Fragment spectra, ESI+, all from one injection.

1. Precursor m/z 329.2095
329.2092 (100.0) (precursor)
95.0857 (16.5) (C7H11+)
81.0701 (11.1) (C6H9+)
109.1013 (10.1) (C8H13+)
69.0703 (6.9) (C5H9+)
123.1169 (6.8) (C9H15+)
97.1012 (5.8) (C7H13+)
71.0859 (5.8) (C5H11+)
67.0547 (4.8) (C5H7+)
73.0287 (4.5) (C3H5O2+)
107.0858 (4.4) (C8H11+)
282.2804 (4.4)
149.1328 (4.0) (C11H17+)
83.0859 (3.9) (C6H11+)
110.1048 (3.6)
135.1168 (3.6) (C10H15+)
175.1475 (3.4) (C13H19+)
125.0607 (3.1) (C7H9O2+)
169.1228 (3.0) (C10H17O2+)
172.1875 (3.0)
60.0449 (2.9)
155.1066 (2.9) (C9H15O2+)
ID: Composition C19H30NaO3+; not identified further. This ion alone may not settle the call. Retention 6.0 min.

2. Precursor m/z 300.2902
62.0606 (100.0) (C2H8NO+)
300.2901 (13.1) (precursor)
283.2635 (10.2) (C18H35O2+ (NH3 lost))
57.0704 (6.1) (C4H9+)
71.0859 (5.1) (C5H11+)
ID: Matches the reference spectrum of Palmitoylethanolamide. Formula C18H37NO2, ion [M+H]+, structure C(=O)(CCCCCCCCCCCCCCC)NCCO. Lipid shorthand: NAE 16:0. Chain isomers are possible. Retention 6.0 min.

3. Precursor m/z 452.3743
137.0600 (100.0) (C8H9O2+)
165.0913 (49.1) (C10H13O2+)
85.0286 (25.0) (C4H5O2+)
81.0702 (20.4) (C6H9+)
95.0857 (13.1) (C7H11+)
121.1014 (13.0) (C9H13+)
177.0912 (12.7) (C11H13O2+)
123.1170 (11.9) (C9H15+)
93.0701 (11.6) (C7H9+)
138.0634 (10.4)
191.1068 (8.7) (C12H15O2+)
109.1013 (8.3) (C8H13+)
119.0857 (8.1) (C9H11+)
205.1225 (7.9) (C13H17O2+)
161.1327 (7.7) (C12H17+)
417.3373 (7.6) (C27H45O3+ (H2O + NH3 lost))
135.1171 (7.1) (C10H15+)
175.1118 (6.4) (C12H15O+)
133.1015 (6.0) (C10H13+)
97.1014 (5.6) (C7H13+)
147.1171 (5.1) (C11H15+)
89.0598 (5.0)
ID: Composition C27H50NO4+; not identified further. Retention 6.0 min.

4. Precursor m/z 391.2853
149.0236 (100.0) (C8H5O3+)
119.0858 (21.6) (C9H11+)
145.1013 (19.3) (C11H13+)
159.1171 (17.2) (C12H15+)
93.0701 (17.2) (C7H9+)
157.1015 (17.2) (C12H13+)
81.0701 (16.4) (C6H9+)
57.0705 (15.8) (C4H9+)
71.0859 (15.7) (C5H11+)
121.1013 (15.5) (C9H13+)
133.1014 (14.6) (C10H13+)
95.0857 (14.4) (C7H11+)
107.0857 (14.2) (C8H11+)
95.0493 (13.4) (C6H7O+)
167.0342 (11.2) (C8H7O4+)
105.0701 (10.1) (C8H9+)
109.1012 (7.6) (C8H13+)
69.0703 (7.4) (C5H9+)
131.0856 (7.1) (C10H11+)
83.0858 (5.7) (C6H11+)
135.1169 (5.7) (C10H15+)
161.0964 (5.6) (C11H13O+)
ID: Composition C24H39O4+; not identified further. Retention 6.1 min.

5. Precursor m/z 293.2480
95.0857 (100.0) (C7H11+)
81.0702 (99.1) (C6H9+)
67.0547 (63.2) (C5H7+)
109.1014 (44.7) (C8H13+)
123.1170 (24.8) (C9H15+)
293.2480 (15.5) (precursor)
121.1014 (15.2) (C9H13+)
137.1327 (14.6) (C10H17+)
93.0701 (12.0) (C7H9+)
107.0857 (11.7) (C8H11+)
135.1171 (10.9) (C10H15+)
173.1328 (10.0)
261.2217 (9.6) (C18H29O+ (CH4O lost))
243.2112 (9.3) (C18H27+ (CH6O2 lost))
69.0703 (9.2) (C5H9+)
131.0858 (8.6) (C10H11+)
149.1328 (8.1) (C11H17+)
83.0858 (8.0) (C6H11+)
159.1171 (7.2) (C12H15+)
96.0890 (6.9)
133.1014 (6.8) (C10H13+)
79.0545 (6.6) (C6H7+)
ID: Composition C19H33O2+; not identified further. Likely class: Fatty Acyls. Retention 6.1 min.

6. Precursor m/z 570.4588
89.0599 (100.0) (C4H9O2+)
133.0862 (61.3) (C6H13O3+)
177.1124 (13.6) (C8H17O4+)
371.2281 (12.5) (C16H35O9+)
313.2741 (4.9) (C19H37O3+)
87.0443 (4.7) (C4H7O2+)
145.0861 (4.1) (C7H13O3+)
ID: Likely formula C29H60O9 ([M+NH4]+, ion C29H64NO9+). Retention 6.1 min.
Candidates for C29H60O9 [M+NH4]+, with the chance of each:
CCCCCCCCCCCC(C)OCCOCCOCCOCCOCCOCCOCCOCCO, p=0.26
CCCCCCCCCCCCCOCCOCCOCCOCCOCCOCCOCCOCCO, p=0.14
CCCCCCCCCCC(CC)OCCOCCOCCOCCOCCOCCOCCOCCO (in silico), p=0.04
CCCCCCC(CCCCCC)OCCOCCOCCOCCOCCOCCOCCOCCO (in silico), p=0.03
other, p=0.53

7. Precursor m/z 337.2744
337.2742 (100.0) (precursor)
81.0702 (81.1) (C6H9+)
95.0857 (70.0) (C7H11+)
67.0547 (54.0) (C5H7+)
69.0703 (44.8) (C5H9+)
109.1014 (37.7) (C8H13+)
83.0858 (33.4) (C6H11+)
55.0548 (25.3) (C4H7+)
93.0700 (23.7) (C7H9+)
57.0341 (23.2) (C3H5O+)
107.0856 (22.2) (C8H11+)
123.1170 (16.9) (C9H15+)
97.1013 (16.7) (C7H13+)
121.1013 (16.1) (C9H13+)
147.1170 (12.4) (C11H15+)
119.0857 (11.7) (C9H11+)
133.1015 (11.5) (C10H13+)
105.0701 (11.2) (C8H9+)
57.0704 (11.1) (C4H9+)
79.0545 (10.8) (C6H7+)
263.2372 (10.1) (C18H31O+ (C3H6O2 lost))
135.1169 (10.0) (C10H15+)
ID: Composition C21H37O3+; not identified further. Retention 6.1 min.

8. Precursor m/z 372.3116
81.0702 (100.0) (C6H9+)
95.0857 (90.8) (C7H11+)
245.2267 (66.8) (C18H29+)
263.2373 (66.0) (C18H31O+)
109.1014 (64.6) (C8H13+)
67.0547 (56.6)
337.2742 (54.5) (C21H37O3+ (H2O + NH3 lost))
123.1170 (38.2) (C9H15+)
121.1014 (35.8) (C9H13+)
83.0858 (31.1) (C6H11+)
161.1327 (30.2) (C12H17+)
69.0703 (27.4)
133.1014 (26.7) (C10H13+)
97.1013 (25.7) (C7H13+)
149.1328 (24.9) (C11H17+)
107.0857 (24.4) (C8H11+)
135.1170 (23.7) (C10H15+)
93.0700 (22.4) (C7H9+)
163.1483 (22.0) (C12H19+)
175.1484 (20.5) (C13H19+)
57.0705 (17.3)
147.1171 (17.1) (C11H15+)
ID: Lipid MG 18:2 (C21H38O4, [M+NH4]+), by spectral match. Retention 6.1 min.

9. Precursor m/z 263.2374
263.2373 (100.0) (precursor)
95.0857 (87.6) (C7H11+)
81.0701 (71.4) (C6H9+)
109.1014 (67.8) (C8H13+)
67.0547 (57.0) (C5H7+)
245.2267 (39.5) (C18H29+ (H2O lost))
229.1436 (28.8)
133.1012 (26.6) (C10H13+)
121.1014 (23.9) (C9H13+)
93.0701 (22.6) (C7H9+)
123.1170 (20.5) (C9H15+)
83.0859 (19.0) (C6H11+)
135.1170 (17.3) (C10H15+)
107.0857 (15.5) (C8H11+)
163.1486 (15.2) (C12H19+)
119.0858 (14.5) (C9H11+)
147.1170 (14.0) (C11H15+)
161.1328 (13.8) (C12H17+)
137.1328 (13.1) (C10H17+)
149.1328 (12.9) (C11H17+)
99.0806 (12.5) (C6H11O+)
97.1013 (12.2) (C7H13+)
ID: Composition C18H31O+; not identified further. Retention 6.1 min.

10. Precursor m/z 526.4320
89.0598 (100.0)
133.0861 (71.4)
327.2017 (28.7) (C14H31O8+)
177.1123 (10.7)
90.0632 (4.4)
328.2050 (4.2)
ID: Likely formula C27H56O8 ([M+NH4]+, ion C27H60NO8+). Retention 6.1 min.
Candidates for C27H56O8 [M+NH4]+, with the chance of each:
CCCCCCCCCCCCCOCCOCCOCCOCCOCCOCCOCCO, p=0.19
CCCCCCCCCCCC(C)OCCOCCOCCOCCOCCOCCOCCO (in silico), p=0.10
other, p=0.71

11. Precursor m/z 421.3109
165.0913 (100.0) (C10H13O2+)
205.1226 (21.8) (C13H17O2+)
201.1640 (16.0) (C15H21+)
109.1014 (11.5) (C8H13+)
95.0857 (11.1) (C7H11+)
145.1014 (10.4) (C11H13+)
81.0701 (10.2) (C6H9+)
121.1013 (9.7) (C9H13+)
107.0856 (9.5) (C8H11+)
166.0946 (9.3)
147.1170 (9.1) (C11H15+)
159.1171 (9.0) (C12H15+)
135.1169 (8.3) (C10H15+)
119.0858 (7.8) (C9H11+)
133.1013 (7.4) (C10H13+)
93.0700 (7.0) (C7H9+)
69.0703 (6.0) (C5H9+)
123.1170 (5.6) (C9H15+)
203.1796 (5.3) (C15H23+)
167.0706 (5.3)
161.1326 (5.1) (C12H17+)
177.0912 (5.1) (C11H13O2+)
ID: Composition C29H41O2+; not identified further. Retention 6.1 min.
Candidates, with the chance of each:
CC(C)=CCCC(C)=CC=CC(C)=CC=CC1(C)CCc2c(C)c(O)c(C)c(C)c2O1 as [M+H]+, p=0.19
COc1cc(C)c(OC)c(CC=C(C)CC(O)C=C(C)CCC=C(C)C(O)CC=C(C)C)c1 as [M+H-2H2O]+ (in silico), p=0.08
other, p=0.73

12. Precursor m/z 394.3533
195.1229 (100.0) (C8H19O5+)
89.0599 (93.8)
133.0861 (46.2)
196.1262 (7.9)
151.0967 (7.9) (C6H15O4+)
177.1124 (7.0)
107.0704 (5.9) (C4H11O3+)
85.0650 (4.2) (C5H9O+)
ID: Likely formula C21H44O5 ([M+NH4]+, ion C21H48NO5+). Likely class: Organooxygen compounds. Retention 6.2 min.
Candidates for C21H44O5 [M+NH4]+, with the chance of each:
2-[2-[2-(2-tridecoxyethoxy)ethoxy]ethoxy]ethanol, CCCCCCCCCCCCCOCCOCCOCCOCCO, p=0.13
2-[2-[2-(2-tridecan-7-yloxyethoxy)ethoxy]ethoxy]ethanol, CCCCCCC(CCCCCC)OCCOCCOCCOCCO, p=0.06
CCCCCCCCCCCC(C)OCCOCCOCCOCCO (in silico), p=0.04
other, p=0.77

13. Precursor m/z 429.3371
167.0705 (100.0) (C9H11O3+)
69.0703 (50.3) (C5H9+)
151.0755 (31.5) (C9H11O2+)
165.0912 (30.7) (C10H13O2+)
83.0858 (25.7) (C6H11+)
95.0857 (23.9) (C7H11+)
81.0702 (19.9) (C6H9+)
97.1013 (17.9) (C7H13+)
109.1014 (17.4) (C8H13+)
57.0704 (17.2) (C4H9+)
207.1019 (15.5) (C12H15O3+)
429.3367 (11.2) (precursor)
123.1170 (10.6) (C9H15+)
111.1171 (9.7) (C8H15+)
71.0859 (9.7) (C5H11+)
85.0286 (9.1) (C4H5O2+)
93.0700 (9.0) (C7H9+)
168.0737 (8.7)
90.9768 (8.3)
107.0857 (7.9) (C8H11+)
221.1175 (7.5) (C13H17O3+)
205.0858 (7.5) (C12H13O3+)
ID: Composition C28H45O3+; not identified further. Retention 6.2 min.

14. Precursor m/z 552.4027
184.0736 (100.0) (C5H15NO4P+)
104.1071 (96.3) (C5H14NO+)
86.0966 (19.9) (C5H12N+)
125.0000 (8.2) (C2H6O4P+)
60.0813 (6.7) (C3H10N+)
105.1105 (5.0)
185.0770 (4.8)
ID: Fragments are those of a lysophosphatidylcholine. Mass fits LPC 20:0, C28H58NO7P, as [M+H]+. Retention 6.2 min.

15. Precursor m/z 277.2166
277.2166 (100.0) (precursor)
93.0701 (90.4) (C7H9+)
135.1170 (79.2) (C10H15+)
81.0701 (65.6) (C6H9+)
121.1014 (65.5) (C9H13+)
179.1433 (62.2) (C12H19O+ (C6H10O lost))
107.0857 (60.5) (C8H11+)
71.0859 (49.9) (C5H11+)
95.0857 (47.3) (C7H11+)
79.0545 (43.8) (C6H7+)
67.0547 (34.0) (C5H7+)
149.1327 (28.7) (C11H17+)
99.0806 (27.0) (C6H11O+)
109.1014 (24.4) (C8H13+)
91.0544 (21.6) (C7H7+)
151.1120 (20.4) (C10H15O+)
119.0858 (20.0) (C9H11+)
105.0701 (18.7) (C8H9+)
161.1328 (17.2) (C12H17+)
133.1014 (16.6) (C10H13+)
69.0703 (13.3) (C5H9+)
55.0548 (12.2) (C4H7+)
ID: Composition C18H29O2+; not identified further. Retention 6.2 min.

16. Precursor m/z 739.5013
86.0966 (100.0) (C5H12N+)
120.0809 (30.2) (C8H10N+)
116.0708 (25.0) (C5H10NO2+)
263.1394 (17.3) (C14H19N2O3+)
459.3585 (6.3) (C28H47N2O3+)
69.0703 (5.5) (C5H9+)
233.1651 (4.8) (C14H21N2O+)
87.0999 (4.5)
89.0598 (4.4)
59.0497 (4.0) (C3H7O+)
ID: Likely formula C42H66N4O7 ([M+H]+, ion C42H67N4O7+). Retention 6.2 min.
Candidates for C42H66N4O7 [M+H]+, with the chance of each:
CCCCCC=CCC=CCCCCCCCC(=O)NC(C(=O)NC(C(=O)NC(Cc1ccccc1)C(=O)N1CCCC1C(=O)O)C(C)CC)C(C)O (in silico), p=0.18
other, p=0.82

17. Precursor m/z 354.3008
277.2167 (100.0) (C18H29O2+ (C3H11NO lost))
309.2430 (26.9) (C19H33O3+ (C2H7N lost))
278.2199 (20.0)
81.0702 (18.7) (C6H9+)
151.1120 (16.6) (C10H15O+)
179.1432 (15.2) (C12H19O+)
95.0856 (14.5) (C7H11+)
93.0700 (14.1) (C7H9+)
109.1014 (12.9) (C8H13+)
135.1170 (12.6) (C10H15+)
71.0859 (11.9) (C5H11+)
107.0857 (11.0) (C8H11+)
69.0703 (10.9) (C5H9+)
121.1015 (10.2) (C9H13+)
95.0492 (10.2) (C6H7O+)
67.0547 (9.7) (C5H7+)
161.1327 (9.3) (C12H17+)
125.0964 (8.9) (C8H13O+)
79.0546 (8.3) (C6H7+)
133.1016 (8.1) (C10H13+)
97.1013 (8.0) (C7H13+)
99.0805 (7.5) (C6H11O+)
ID: Composition C21H40NO3+; not identified further. Retention 6.2 min.

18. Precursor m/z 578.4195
184.0736 (100.0) (C5H15NO4P+)
104.1072 (91.8) (C5H14NO+)
86.0966 (22.8) (C5H12N+)
125.0001 (7.0) (C2H6O4P+)
60.0813 (6.2) (C3H10N+)
164.9207 (5.0)
185.0770 (4.3)
ID: LPC 22:1, C30H60NO7P, [M+H]+; lysophosphatidylcholine by its class-specific fragments. Retention 6.3 min.

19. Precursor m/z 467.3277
188.0708 (100.0) (C11H10NO2+)
159.0919 (31.7) (C10H11N2+)
205.0974 (28.3) (C11H13N2O2+)
146.0603 (14.4) (C9H8NO+)
189.0742 (11.6)
130.0654 (6.9) (C9H8N+)
89.0599 (4.2)
ID: [M+H]+ of FA 18:2 amide of tryptophan, C29H42N2O3; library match, given at the level the spectrum supports. Retention 6.3 min.

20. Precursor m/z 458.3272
136.0759 (100.0) (C8H10NO+)
196.0970 (71.6) (C10H14NO3+)
179.0705 (44.8) (C10H11O3+)
137.0601 (16.5) (C8H9O2+)
109.1014 (12.0) (C8H13+)
95.0857 (11.9) (C7H11+)
81.0702 (11.5) (C6H9+)
165.0913 (9.3)
197.1002 (8.1)
137.0790 (7.5)
149.0964 (6.9)
69.0703 (6.7)
93.0700 (6.3) (C7H9+)
151.0756 (6.3)
191.1066 (6.3)
119.0493 (6.3) (C8H7O+)
121.1015 (6.0) (C9H13+)
123.1170 (5.7) (C9H15+)
119.0856 (5.6) (C9H11+)
107.0857 (5.5) (C8H11+)
135.1170 (5.5) (C10H15+)
180.0740 (5.5)
ID: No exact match. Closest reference: FA 18:2 amide of tyrosine ([M+H]+ 444.3108), shifted by +14.0157 (+CH2). Formula C28H43NO4, [M+H]+. Most simply one more CH2 (methylated form or homolog), position undetermined. The formula is firmer than the structure. Retention 6.3 min.

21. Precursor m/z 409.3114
151.0756 (100.0) (C9H11O2+)
109.1014 (44.5) (C8H13+)
191.1069 (43.3) (C12H15O2+)
203.1799 (17.0) (C15H23+)
95.0856 (13.9) (C7H11+)
147.1171 (13.6) (C11H15+)
107.0857 (11.1) (C8H11+)
81.0701 (10.6) (C6H9+)
152.0789 (10.2)
67.0547 (9.5) (C5H7+)
105.0700 (9.0) (C8H9+)
121.1013 (8.5) (C9H13+)
165.0915 (8.2) (C10H13O2+)
133.1014 (8.1) (C10H13+)
123.1168 (8.1) (C9H15+)
161.1330 (8.0) (C12H17+)
409.3106 (7.8) (precursor)
119.0857 (7.6) (C9H11+)
93.0700 (7.3) (C7H9+)
135.1169 (7.2) (C10H15+)
89.0598 (7.1)
189.1639 (6.6) (C14H21+)
ID: Composition C28H41O2+; not identified further. Retention 6.3 min.

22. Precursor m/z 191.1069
191.1067 (100.0) (precursor)
133.0648 (61.6) (C9H9O+ (C3H6O lost))
128.0195 (34.7)
119.0494 (33.4) (C8H7O+ (C4H8O lost))
146.0603 (29.6)
163.1120 (23.1) (C11H15O+ (CO lost))
135.0806 (22.8) (C9H11O+ (C3H4O lost))
59.0497 (18.5) (C3H7O+)
91.8921 (15.6)
105.0698 (15.6) (C8H9+ (C4H6O2 lost))
110.0089 (13.7)
149.0826 (13.7)
149.9310 (12.6)
58.0656 (11.3)
132.9878 (11.2)
173.0965 (10.6) (C12H13O+ (H2O lost))
133.1015 (10.4) (C10H13+ (C2H2O2 lost))
73.0288 (10.2) (C3H5O2+)
149.0237 (9.8)
145.1013 (9.6) (C11H13+ (CH2O2 lost))
107.0858 (8.8) (C8H11+ (C4H4O2 lost))
95.0856 (8.7) (C7H11+ (C5H4O2 lost))
ID: Composition C12H15O2+; not identified further. Retention 6.4 min.

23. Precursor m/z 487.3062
197.0810 (100.0) (C10H13O4+)
95.0857 (14.6) (C7H11+)
81.0701 (14.5) (C6H9+)
109.1014 (13.2) (C8H13+)
237.1125 (12.3) (C13H17O4+)
123.1168 (8.9) (C9H15+)
151.0757 (7.7) (C9H11O2+)
121.1013 (7.4) (C9H13+)
107.0856 (7.3) (C8H11+)
93.0700 (7.3) (C7H9+)
135.1170 (7.2) (C10H15+)
198.0846 (6.7)
231.1021 (6.7) (C14H15O3+)
223.0967 (5.9) (C12H15O4+)
181.0861 (5.4) (C10H13O3+)
195.1014 (5.1) (C11H15O3+)
119.0858 (4.7) (C9H11+)
169.0860 (4.3) (C9H13O3+)
149.1329 (4.2) (C11H17+)
133.1014 (4.2) (C10H13+)
ID: Composition C29H43O6+; not identified further. Retention 6.4 min.

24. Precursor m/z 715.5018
86.0966 (100.0) (C5H12N+)
120.0810 (30.2) (C8H10N+)
116.0708 (25.5) (C5H10NO2+)
263.1394 (13.6) (C14H19N2O3+)
89.0599 (11.9)
59.0497 (9.7) (C3H7O+)
435.3589 (7.3) (C26H47N2O3+)
69.0703 (5.1) (C5H9+)
87.1000 (4.9)
133.0862 (4.4)
233.1651 (4.2) (C14H21N2O+)
ID: Likely formula C40H66N4O7 ([M+H]+, ion C40H67N4O7+). Retention 6.4 min.

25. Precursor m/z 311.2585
279.2323 (100.0) (C18H31O2+ (CH4O lost))
81.0702 (92.4) (C6H9+)
95.0857 (91.3) (C7H11+)
109.1014 (65.0) (C8H13+)
67.0547 (55.3) (C5H7+)
121.1014 (31.9) (C9H13+)
71.0859 (29.5) (C5H11+)
69.0703 (29.1) (C5H9+)
261.2217 (26.9) (C18H29O+ (CH6O2 lost))
135.1170 (26.1) (C10H15+)
147.1170 (25.9) (C11H15+)
123.1170 (24.9) (C9H15+)
93.0701 (24.9) (C7H9+)
107.0857 (23.6) (C8H11+)
57.0704 (21.2) (C4H9+)
99.0806 (20.2) (C6H11O+)
280.2357 (19.3)
97.1014 (19.2) (C7H13+)
169.1226 (18.2) (C10H17O2+)
83.0857 (17.2) (C6H11+)
125.0964 (16.8) (C8H13O+)
139.1120 (16.0) (C9H15O+)
ID: Composition C19H35O3+; not identified further. Retention 6.4 min.

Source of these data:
Organism or sample type: Mus musculus
Acquired on: Q Exactive
Material: feces
Method: C18 positive mode DDA Q Exactive
Study: Maternal Infant Mouse Antibiotics
